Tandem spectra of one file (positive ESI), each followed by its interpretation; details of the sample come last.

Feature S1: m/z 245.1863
strong (>30%): 86.0966 [C5H12N+]
medium (5-30%): 74.0603 [C3H8NO+] 146.1179 [C7H16NO2+ (loss of C5H9NO)] 187.1447
weak (<5%): 69.0702 [C5H9+] 87.0999 124.0873 132.1022 [C6H14NO2+] 177.0504 245.1869 [C12H25N2O3+ precursor]
Interpretation: C12H24N2O3, [M+H]+: H-Leu-Ile-OH or an isomer (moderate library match). CCC(C)C(NC(=O)C(N)CC(C)C)C(=O)O The isomer Leucylleucine (CC(C)CC(N)C(=O)NC(CC(C)C)C(=O)O) fits about as well. Retention time: 2.2 min.

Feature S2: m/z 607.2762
strong (>30%): 84.0445 [C4H6NO+] 101.0711 [C4H9N2O+] 201.1240 [C9H17N2O3+]
medium (5-30%): 86.0966 [C5H12N+] 91.8884 120.0658 [C4H10NO3+] 167.0817 [C8H11N2O2+] 173.1286 [C8H17N2O2+] 229.1181 [C10H17N2O4+] 357.1772
Interpretation: Likely formula C24H42N6O10S ([M+H]+, ion C24H43N6O10S+). Confidence 0.97. Retention time: 2.2 min.

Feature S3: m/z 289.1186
strong (>30%): 217.0974 [C12H13N2O2+ (loss of C3H4O2)] 289.1184 [C15H17N2O4+ precursor]
medium (5-30%): 162.0915 [C10H12NO+] 187.0871 [C11H11N2O+] 188.0711 [C11H10NO2+] 190.0868 [C11H12NO2+ (loss of C4H5NO2)] 216.0895 [C12H12N2O2+•] 229.0972 [C13H13N2O2+ (loss of C2H4O2)] 230.0816 [C13H12NO3+ (loss of C2H5NO)] 271.1080 [C15H15N2O3+ (loss of H2O)]
Interpretation: The ion is C15H17N2O4+. Confidence 1.00. Retention time: 2.3 min.

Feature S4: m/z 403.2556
strong (>30%): 86.0966 [C5H12N+]
medium (5-30%): 72.0811 [C4H10N+] 87.0999 100.0758 [C5H10NO+] 145.0975 [C6H13N2O2+] 155.0817 [C7H11N2O2+] 173.0926 [C7H13N2O3+] 187.1447 [C9H19N2O2+] 231.1705 [C11H23N2O3+] 268.1657 [C13H22N3O3+]
Interpretation: Likely formula C18H34N4O6 ([M+H]+, ion C18H35N4O6+). Confidence 0.96. Retention time: 2.3 min.

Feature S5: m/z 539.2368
strong (>30%): 136.0761 [C8H10NO+] 265.1188 [C13H17N2O4+]
medium (5-30%): 86.0966 [C5H12N+] 102.0552 [C4H8NO2+] 132.1024 [C6H14NO2+] 137.0796 202.0865 [C12H12NO2+] 247.1294 [C10H19N2O5+] 266.1224 293.1137 [C14H17N2O5+]
Interpretation: Likely formula C24H34N4O10 ([M+H]+, ion C24H35N4O10+). Confidence 0.98. Retention time: 2.3 min.
Chance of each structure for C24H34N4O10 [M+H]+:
- CCC(C)C(NC(=O)C(CC(=O)O)NC(=O)C(CCC(=O)O)NC(=O)C(N)Cc1ccc(O)cc1)C(=O)O (in silico), p=7%
- CC(C)CC(NC(=O)C(CC(=O)O)NC(=O)C(CCC(=O)O)NC(=O)C(N)Cc1ccc(O)cc1)C(=O)O (in silico), p=3%
- other, p=90%

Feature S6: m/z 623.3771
strong (>30%): 70.0655 [C4H8N+] 98.0602 [C5H8NO+] 126.0553 [C6H8NO2+] 203.1033 [C8H15N2O4+] 300.1557 [C13H22N3O5+] 397.2086 [C18H29N4O6+]
medium (5-30%): 86.0966 [C5H12N+] 167.1182 [C9H15N2O+] 195.1134 [C10H15N2O2+] 398.2117
Interpretation: Likely formula C30H50N6O8 ([M+H]+, ion C30H51N6O8+). Confidence 0.96. Retention time: 2.4 min.

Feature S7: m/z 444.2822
strong (>30%): 86.0966 [C5H12N+]
medium (5-30%): 87.0998 131.1183 [C6H15N2O+] 136.0761 [C8H10NO+] 225.1233 [C11H17N2O3+] 242.1501 [C11H20N3O3+]
weak (<5%): 72.0811 [C4H10N+] 196.1451 [C10H18N3O+] 197.1284 [C10H17N2O2+] 208.0969 [C11H14NO3+]
Interpretation: Likely formula C20H37N5O6 ([M+H]+, ion C20H38N5O6+). Confidence 0.97. Retention time: 2.4 min.

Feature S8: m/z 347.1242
strong (>30%): 284.0918 [C16H14NO4+ (loss of CH5NO2)] 347.1239 [C17H19N2O6+ precursor]
medium (5-30%): 164.0706 [C9H10NO2+] 187.1445 208.0607 [C10H10NO4+] 226.0862 [C14H12NO2+] 241.0969 [C14H13N2O2+] 268.0967 [C16H14NO3+ (loss of CH5NO3)] 287.1028 [C15H15N2O4+ (loss of C2H4O2)] 301.1183 [C16H17N2O4+ (loss of CH2O2)]
Interpretation: Ion formula probably C17H19N2O6+. Confidence 0.84. Retention time: 2.4 min.

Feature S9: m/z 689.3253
strong (>30%): 70.0654 [C4H8N+] 428.2139 [C18H30N5O7+]
medium (5-30%): 98.0602 [C5H8NO+] 120.0810 [C8H10N+] 147.0769 [C5H11N2O3+] 234.1081 [C8H16N3O5+] 234.1238 [C12H16N3O2+] 331.1614 359.1710 429.2177
Interpretation: Likely formula C31H44N8O10 ([M+H]+, ion C31H45N8O10+). Confidence 0.93. Retention time: 2.5 min.

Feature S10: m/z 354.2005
strong (>30%): 241.1159 [C9H18N2NaO4+] 354.2001 [C15H29N3NaO5+ precursor]
medium (5-30%): 128.0320 [C3H7NNaO3+] 154.0840 [C6H13NNaO2+] 195.1107 [C8H16N2NaO2+] 211.1057 [C8H16N2NaO3+] 324.1895 [C14H27N3NaO4+ (loss of CH2O)]
weak (<5%): 120.0810 [C8H10N+] 223.1051 [C9H16N2NaO3+] 242.1192
Interpretation: Likely formula C15H29N3O5 ([M+Na]+, ion C15H29N3NaO5+). Confidence 0.95. Retention time: 2.5 min.

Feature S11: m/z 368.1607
strong (>30%): 136.0761 [C8H10NO+] 159.0919 [C10H11N2+] 188.0711 [C11H10NO2+]
medium (5-30%): 119.0496 [C8H7O+] 130.0655 [C9H8N+] 137.0794 144.0811 [C10H10N+] 170.0604 [C11H8NO+] 205.0976 [C11H13N2O2+] 351.1344 [C20H19N2O4+ (loss of NH3)]
Interpretation: Likely formula C20H21N3O4 ([M+H]+, ion C20H22N3O4+). Confidence 0.97. Retention time: 2.5 min.
Chance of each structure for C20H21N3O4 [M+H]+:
- YW dipeptide, NC(Cc1ccc(O)cc1)C(=O)NC(Cc1c[nH]c2ccccc12)C(=O)O, p=50%
- Tryptophyltyrosine, NC(Cc1c[nH]c2ccccc12)C(=O)NC(Cc1ccc(O)cc1)C(=O)O, p=9%
- NC(Cc1ccc(O)cc1)C(=O)OC(=O)C(N)Cc1c[nH]c2ccccc12, p=7%
- NC(Cc1ccc(OC(=O)C(N)Cc2c[nH]c3ccccc23)cc1)C(=O)O, p=3%
- other, p=31%

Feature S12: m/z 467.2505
strong (>30%): 86.0966 [C5H12N+]
medium (5-30%): 120.0811 [C8H10N+] 176.1074 [C11H14NO+] 187.1446 [C9H19N2O2+] 219.1340 [C9H19N2O4+] 221.1288 [C12H17N2O2+] 231.1131 [C13H15N2O2+] 249.1234 [C13H17N2O3+] 344.1966 [C19H26N3O3+]
weak (<5%): 87.1000
Interpretation: Likely formula C22H34N4O7 ([M+H]+, ion C22H35N4O7+). Likely class: Polypeptides. Confidence 0.99. Retention time: 2.5 min.
Chance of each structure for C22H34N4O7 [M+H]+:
- CCC(C)C(NC(=O)C(NC(=O)C(N)Cc1ccccc1)C(C)O)C(=O)NC(CO)C(=O)O (in silico), p=15%
- other, p=85%

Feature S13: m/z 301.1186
strong (>30%): 143.1182 255.1129 [C15H15N2O2+ (loss of CH2O2)]
medium (5-30%): 86.0966 159.0918 [C10H11N2+] 227.0815 [C13H11N2O2+ (loss of C3H6O2)] 227.1180 [C14H15N2O+ (loss of C2H2O3)] 256.1167 283.1077 [C16H15N2O3+ (loss of H2O)] 285.1233 301.1183 [C16H17N2O4+ precursor]
Interpretation: Likely formula C16H16N2O4 ([M+H]+, ion C16H17N2O4+). Confidence 0.89. Retention time: 2.5 min.

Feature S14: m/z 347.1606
strong (>30%): 273.1234 [C15H17N2O3+ (loss of C3H6O2)] 315.1341 [C17H19N2O4+ (loss of CH4O)] 347.1602 [C18H23N2O5+ precursor]
medium (5-30%): 187.1447 255.1130 [C15H15N2O2+ (loss of C3H8O3)] 274.1073 [C15H16NO4+ (loss of C3H7NO)] 274.1266 287.1390 [C16H19N2O3+ (loss of C2H4O2)] 316.1377 329.1496 [C18H21N2O4+ (loss of H2O)]
Interpretation: The ion is C18H23N2O5+. Confidence 0.99. Retention time: 2.5 min.

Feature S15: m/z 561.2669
strong (>30%): 70.0654 [C4H8N+] 203.1031 [C8H15N2O4+] 300.1555 [C13H22N3O5+]
medium (5-30%): 86.0965 [C5H12N+] 120.0809 [C8H10N+] 126.0553 [C6H8NO2+] 204.1064 234.1239 [C12H16N3O2+] 301.1592 359.1714
Interpretation: Likely formula C26H36N6O8 ([M+H]+, ion C26H37N6O8+). Likely class: Polypeptides. Confidence 0.98. Retention time: 2.6 min.
Chance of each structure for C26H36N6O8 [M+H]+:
- NC(=O)CC(N)C(=O)NC(Cc1ccccc1)C(=O)N1CCCC1C(=O)N1CCCC1C(=O)NC(CO)C(=O)O (in silico), p=22%
- other, p=78%

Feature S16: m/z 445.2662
strong (>30%): 86.0966 [C5H12N+] 187.1082 [C8H15N2O3+] 215.1028 [C9H15N2O4+] 231.1705 [C11H23N2O3+]
medium (5-30%): 72.0811 [C4H10N+] 188.1117 324.1709 325.1743 328.1866 [C15H26N3O5+]
weak (<5%): 216.1063
Interpretation: Likely formula C20H36N4O7 ([M+H]+, ion C20H37N4O7+). Likely class: Polypeptides. Confidence 0.99. Retention time: 2.6 min.
Chance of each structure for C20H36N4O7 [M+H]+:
- CC(C)CC(NC(=O)C(NC(=O)C(N)CC(=O)O)C(C)C)C(=O)NC(C(=O)O)C(C)C (in silico), p=16%
- CCC(C)C(NC(=O)C(NC(=O)C(N)CC(=O)O)C(C)C)C(=O)NC(C(=O)O)C(C)C (in silico), p=3%
- other, p=81%

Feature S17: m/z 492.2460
strong (>30%): 74.0603 [C3H8NO+] 159.1130 [C7H15N2O2+] 187.1081 [C8H15N2O3+] 188.0711 [C11H10NO2+] 205.0975 [C11H13N2O2+] 306.1451 [C15H20N3O4+]
medium (5-30%): 72.0811 [C4H10N+] 159.0918 [C10H11N2+] 288.1554 [C12H22N3O5+] 307.1487
Interpretation: Likely formula C23H33N5O7 ([M+H]+, ion C23H34N5O7+). Confidence 0.98. Retention time: 2.6 min.
Chance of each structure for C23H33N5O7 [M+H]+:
- CC(C)C(NC(=O)C(N)CO)C(=O)NC(C(=O)NC(Cc1c[nH]c2ccccc12)C(=O)O)C(C)O (in silico), p=21%
- other, p=79%

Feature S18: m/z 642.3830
strong (>30%): 70.0655 [C4H8N+] 86.0966 [C5H12N+] 101.0711 [C4H9N2O+] 187.1082 [C8H15N2O3+] 197.1292 [C10H17N2O2+] 214.1555 [C10H20N3O2+] 225.1236 [C11H17N2O3+] 242.1502 [C11H20N3O3+] 325.1873
medium (5-30%): 196.1451 [C10H18N3O+]
Interpretation: Likely formula C29H51N7O9 ([M+H]+, ion C29H52N7O9+). Confidence 0.98. Retention time: 2.7 min.

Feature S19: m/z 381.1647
strong (>30%): 256.1558 [C14H18N5+] 381.1647 [C17H20F3N6O+ precursor]
medium (5-30%): 257.1596
weak (<5%): 171.0667 [C9H7N4+] 185.0825 [C10H9N4+] 213.1138 [C12H13N4+] 227.1293 [C13H15N4+] 282.1350 [C15H16N5O+ (loss of C2H4F3N)]
Interpretation: Putatively Upadacitinib (C17H19F3N6O, [M+H]+): CCC1CN(C(=O)NCC(F)(F)F)CC1c1cnc2cnc3[nH]ccc3n12. Retention time: 2.8 min.

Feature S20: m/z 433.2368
strong (>30%): 85.0285 [C4H5O2+] 253.1435 [C14H21O4+] 433.2370 [C20H37N2O6S+ precursor]
medium (5-30%): 60.0812 [C3H10N+] 81.0701 [C6H9+] 123.1170 [C9H15+] 130.0866 [C6H12NO2+] 144.1022 [C7H14NO2+] 151.1119 [C10H15O+] 169.1224 [C10H17O2+]
Interpretation: Likely formula C20H36N2O6S ([M+H]+, ion C20H37N2O6S+). Confidence 0.93. Retention time: 2.8 min.
Chance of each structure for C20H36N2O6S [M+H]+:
- CCCCCC=CC(CC(=O)OC(CC(=O)[O-])C[N+](C)(C)C)SCC(N)C(=O)O (in silico), p=14%
- CCCCCC=CC(CC(=O)OC(CCC(=O)[O-])[N+](C)(C)C)SCC(N)C(=O)O (in silico), p=3%
- other, p=83%

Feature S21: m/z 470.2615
strong (>30%): 84.0446 [C4H6NO+] 101.0711 [C4H9N2O+] 183.1133 [C9H15N2O2+] 339.1667 [C15H23N4O5+]
medium (5-30%): 72.0811 [C4H10N+] 86.0966 [C5H12N+] 197.1290 [C10H17N2O2+] 211.1083 [C10H15N2O3+] 242.1501 [C11H20N3O3+] 243.1342 [C11H19N2O4+]
Interpretation: Likely formula C21H35N5O7 ([M+H]+, ion C21H36N5O7+). Likely class: Polypeptides. Confidence 0.95. Retention time: 2.8 min.

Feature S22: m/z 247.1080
strong (>30%): 159.0919 [C10H11N2+ tryptophan immonium] 188.0711 [C11H10NO2+ (loss of C2H5NO)] 201.1028 [C12H13N2O+ (loss of CH2O2)]
medium (5-30%): 124.0873 130.0655 [C9H8N+ indolylmethyl (quinolinium)] 146.0604 [C9H8NO+] 160.0949 170.0603 [C11H8NO+ (loss of C2H7NO2)] 187.0869 [C11H11N2O+ (loss of C2H4O2)] 205.0978 [C11H13N2O2+ (loss of C2H2O)]
Interpretation: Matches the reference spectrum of N-Acetyltryptophan. Formula C13H14N2O3, ion [M+H]+, structure c1ccc2[nH]cc(CC(NC(C)=O)C(=O)O)c2c1. Retention time: 2.8 min.

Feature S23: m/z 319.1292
strong (>30%): 241.0973 [C14H13N2O2+ (loss of C2H6O3)] 256.0970 [C15H14NO3+ (loss of CH5NO2)] 283.1080 [C16H15N2O3+ (loss of 2 H2O)] 301.1186 [C16H17N2O4+ (loss of H2O)]
medium (5-30%): 226.0740 [C13H10N2O2+•] 229.0974 [C13H13N2O2+ (loss of C3H6O3)] 242.1008 255.1130 [C15H15N2O2+ (loss of CH2O2 + H2O)] 284.1111 302.1024 [C16H16NO5+ (loss of NH3)]
Interpretation: Likely formula C16H18N2O5 ([M+H]+, ion C16H19N2O5+). Confidence 0.98. Retention time: 2.9 min.
Chance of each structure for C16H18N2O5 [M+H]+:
- C=CC1=C(C)C(=O)NC1(O)C=C1NC(=O)C(CCC(=O)O)=C1C, p=19%
- C=CC1=C(C)C(=O)NC1=CC1(O)NC(=O)C(CCC(=O)O)=C1C, p=8%
- C=CC1=C(C)C(O)(C=C2NC(=O)C(CCC(=O)O)=C2C)NC1=O, p=6%
- other, p=67%

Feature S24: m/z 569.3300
strong (>30%): 84.0445 [C4H6NO+] 86.0965 [C5H12N+] 101.0711 [C4H9N2O+] 183.1132 [C9H15N2O2+] 339.1664 [C15H23N4O5+]
medium (5-30%): 72.0812 [C4H10N+] 197.1297 [C10H17N2O2+] 211.1082 [C10H15N2O3+] 231.1711 [C11H23N2O3+] 340.1702
Interpretation: Likely formula C26H44N6O8 ([M+H]+, ion C26H45N6O8+). Confidence 0.92. Retention time: 3.0 min.
Chance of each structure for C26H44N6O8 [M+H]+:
- CCC(C)C(NC(=O)C(CCC(N)=O)NC(=O)C(NC(=O)C1CCC(=O)N1)C(C)C)C(=O)NC(C(=O)O)C(C)C (in silico), p=6%
- CC(C)CC(NC(=O)C(CCC(N)=O)NC(=O)C(NC(=O)C1CCC(=O)N1)C(C)C)C(=O)NC(C(=O)O)C(C)C (in silico), p=5%
- other, p=89%

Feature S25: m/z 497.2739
strong (>30%): 287.1371 [C14H20N2NaO3+] 384.1896 [C19H27N3NaO4+] 497.2737 [C25H38N4NaO5+ precursor]
medium (5-30%): 91.8882 138.0531 [C5H9NNaO2+] 188.0686 [C9H11NNaO2+] 198.0534 [C10H9NNaO2+] 251.1360 [C8H19N4O5+] 385.1926
weak (<5%): 120.0810 [C8H10N+]
Interpretation: Likely formula C25H38N4O5 ([M+Na]+, ion C25H38N4NaO5+). Confidence 0.96. Retention time: 3.0 min.
Chance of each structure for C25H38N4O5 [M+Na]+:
- CCC(C)C(NC(=O)C1CCCN1C(=O)C(Cc1ccccc1)NC(=O)C(N)C(C)C)C(=O)O (in silico), p=7%
- CC(C)CC(NC(=O)C1CCCN1C(=O)C(Cc1ccccc1)NC(=O)C(N)C(C)C)C(=O)O (in silico), p=6%
- other, p=87%

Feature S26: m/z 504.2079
strong (>30%): 197.0815 [C10H13O4+] 293.1385 [C16H21O5+]
medium (5-30%): 198.0849
weak (<5%): 86.0966 151.0758 153.0547 159.0921 185.0813 261.1122 [C15H17O4+] 294.1417
Interpretation: Likely formula C22H30O12 ([M+NH4]+, ion C22H34NO12+). Confidence 0.97. Retention time: 3.1 min.

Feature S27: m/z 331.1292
strong (>30%): 186.0918 [C12H12NO+]
medium (5-30%): 101.0235 [C4H5O3+] 109.1014 [C8H13+] 187.0951 188.0711 [C11H10NO2+] 213.1027 [C13H13N2O+] 267.1130 [C16H15N2O2+ (loss of CH2O2 + H2O)] 295.1079 [C17H15N2O3+ (loss of 2 H2O)] 313.1184 [C17H17N2O4+ (loss of H2O)]
weak (<5%): 158.0966
Interpretation: Ion formula probably C17H19N2O5+. Confidence 0.69. Retention time: 3.1 min.

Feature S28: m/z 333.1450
strong (>30%): 255.1130 [C15H15N2O2+ (loss of C2H6O3)] 301.1187 [C16H17N2O4+ (loss of CH4O)]
medium (5-30%): 174.0918 [C11H12NO+] 188.0711 [C11H10NO2+] 191.0821 [C10H11N2O2+] 216.1021 [C13H14NO2+] 227.1180 [C14H15N2O+] 256.1164 283.1078 [C16H15N2O3+ (loss of CH6O2)] 333.1449 [C17H21N2O5+ precursor]
Interpretation: Likely formula C17H20N2O5 ([M+H]+, ion C17H21N2O5+). Confidence 0.96. Retention time: 3.2 min.

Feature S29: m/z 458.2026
strong (>30%): 151.0756 [C9H11O2+] 247.1331 [C15H19O3+]
medium (5-30%): 141.0187 [C6H5O4+] 152.0790 248.1364 265.1437 [C15H21O4+]
weak (<5%): 127.0757 175.0757 229.1226 266.1469
Interpretation: Likely formula C21H28O10 ([M+NH4]+, ion C21H32NO10+). Likely class: Organooxygen compounds. Confidence 1.00. Retention time: 3.2 min.
Chance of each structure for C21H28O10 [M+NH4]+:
- gamma-CEHC glucuronide, Cc1c(OC2OC(C(=O)O)C(O)C(O)C2O)cc2c(c1C)OC(C)(CCC(=O)O)CC2, p=45%
- other, p=55%

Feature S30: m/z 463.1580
strong (>30%): 287.1258 [C15H20NaO4+] 463.1582 [C21H28NaO10+ precursor]
medium (5-30%): 86.0965 89.0598 [C4H9O2+] 91.8899 126.0225 167.2138 199.0217 [C6H8NaO6+] 288.1288 361.7357
Interpretation: The ion is C21H28NaO10+. Confidence 0.92. Retention time: 3.2 min.

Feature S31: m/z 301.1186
strong (>30%): 255.1131 [C15H15N2O2+ (loss of CH2O2)]
medium (5-30%): 180.1023 [C10H14NO2+] 210.0917 [C14H12NO+ (loss of C2H5NO3)] 227.0818 [C13H11N2O2+ (loss of C3H6O2)] 227.1182 [C14H15N2O+ (loss of C2H2O3)] 241.0979 [C14H13N2O2+ (loss of C2H4O2)] 256.0972 [C15H14NO3+ (loss of CH3NO)] 256.1165 283.1078 [C16H15N2O3+ (loss of H2O)] 301.1188 [C16H17N2O4+ precursor]
Interpretation: The ion is C16H17N2O4+. Confidence 1.00. Co-elutes with S28, which gives this ion as a fragment: possibly formed in the source. Retention time: 3.2 min.

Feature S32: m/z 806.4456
strong (>30%): 70.0655 [C4H8N+] 203.1033 300.1558 [C13H22N3O5+]
medium (5-30%): 72.0812 [C4H10N+] 86.0966 [C5H12N+] 120.0810 [C8H10N+] 126.0553 [C6H8NO2+] 219.1496 [C13H19N2O+] 247.1446 [C14H19N2O2+] 301.1594
Interpretation: Likely formula C42H59N7O9 ([M+H]+, ion C42H60N7O9+). Likely class: Polypeptides. Confidence 0.98. Retention time: 3.2 min.

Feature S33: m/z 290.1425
strong (>30%): 107.0857 [C8H11+] 109.1014 [C8H13+] 122.0273 [C3H8NO2S+] 133.1016 [C10H13+] 151.1122 [C10H15O+]
medium (5-30%): 67.0546 [C5H7+] 81.0701 [C6H9+] 123.1171 [C9H15+] 188.0713 290.1408 [C13H24NO4S+ precursor]
Interpretation: Likely formula C13H23NO4S ([M+H]+, ion C13H24NO4S+). Likely class: Carboxylic acids and derivatives. Confidence 0.92. Retention time: 3.2 min.

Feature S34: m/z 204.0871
strong (>30%): 138.0554 [C7H8NO2+ (loss of CH6O3)]
medium (5-30%): 84.0446 [C4H6NO+] 98.0602 [C5H8NO+] 126.0553 [C6H8NO2+ (loss of C2H6O3)] 139.0586 144.0659 [C6H10NO3+ (loss of C2H4O2)] 168.0658 [C8H10NO3+ (loss of 2 H2O)]
weak (<5%): 96.0445 [C5H6NO+] 186.0771 [C8H12NO4+ (loss of H2O)] 204.0874 [C8H14NO5+ precursor]
Interpretation: The ion is C8H14NO5+. Confidence 1.00. Retention time: 3.2 min.

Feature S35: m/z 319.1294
strong (>30%): 256.0971 [C15H14NO3+ (loss of CH5NO2)] 302.1024 [C16H16NO5+ (loss of NH3)]
medium (5-30%): 166.0500 [C8H8NO3+] 188.0711 [C11H10NO2+] 214.0870 [C13H12NO2+] 241.0969 [C14H13N2O2+ (loss of C2H6O3)] 255.1133 [C15H15N2O2+ (loss of CH2O2 + H2O)] 257.1008 284.0922 [C16H14NO4+ (loss of H2O + NH3)] 303.1057
Interpretation: The ion is C16H19N2O5+. Confidence 0.98. Retention time: 3.3 min.
Chance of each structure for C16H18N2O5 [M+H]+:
- C=CC1=C(C)C(=O)NC1(O)C=C1NC(=O)C(CCC(=O)O)=C1C, p=8%
- C=CC1=C(C)C(O)(C=C2NC(=O)C(CCC(=O)O)=C2C)NC1=O, p=6%
- other, p=86%

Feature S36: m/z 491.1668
strong (>30%): 227.1180 [C14H15N2O+] 255.1128 [C15H15N2O2+] 269.1286 [C16H17N2O2+] 297.1236 [C17H17N2O3+]
medium (5-30%): 241.1335 [C15H17N2O+] 253.1339 [C16H17N2O+] 287.1392 [C16H19N2O3+] 298.1272 315.1342 [C17H19N2O4+] 475.1712
Interpretation: Ion formula probably C23H27N2O10+. Confidence 0.53. Retention time: 3.3 min.

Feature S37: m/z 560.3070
strong (>30%): 84.0810 141.0187 [C6H5O4+] 253.1953 [C19H25+] 283.2057 [C20H27O+] 295.2059 [C21H27O+] 301.2166 [C20H29O2+] 313.2167 331.2271 [C21H31O3+]
medium (5-30%): 85.0285 [C4H5O2+] 314.2206
Interpretation: The ion is C27H46NO11+. Confidence 0.92. Retention time: 3.4 min.

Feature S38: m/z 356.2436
strong (>30%): 85.0286 [C4H5O2+] 356.2437 [C19H34NO5+ precursor]
medium (5-30%): 60.0813 [C3H10N+] 71.0859 [C5H11+] 81.0701 [C6H9+] 90.9768 95.0858 [C7H11+] 99.0806 [C6H11O+] 137.1329 [C10H17+] 179.1436 [C12H19O+]
Interpretation: [M+H]+ of CAR 12:2;O, C19H33NO5 (rule-based lipid annotation). Retention time: 3.4 min.

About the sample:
Organism: Homo sapiens
Acquired on: Q Exactive
Preparation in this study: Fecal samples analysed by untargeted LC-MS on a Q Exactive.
Material: feces
Clinical group: inflammatory bowel disease
Data set: IBD Stool Samples Metabolomics
Repository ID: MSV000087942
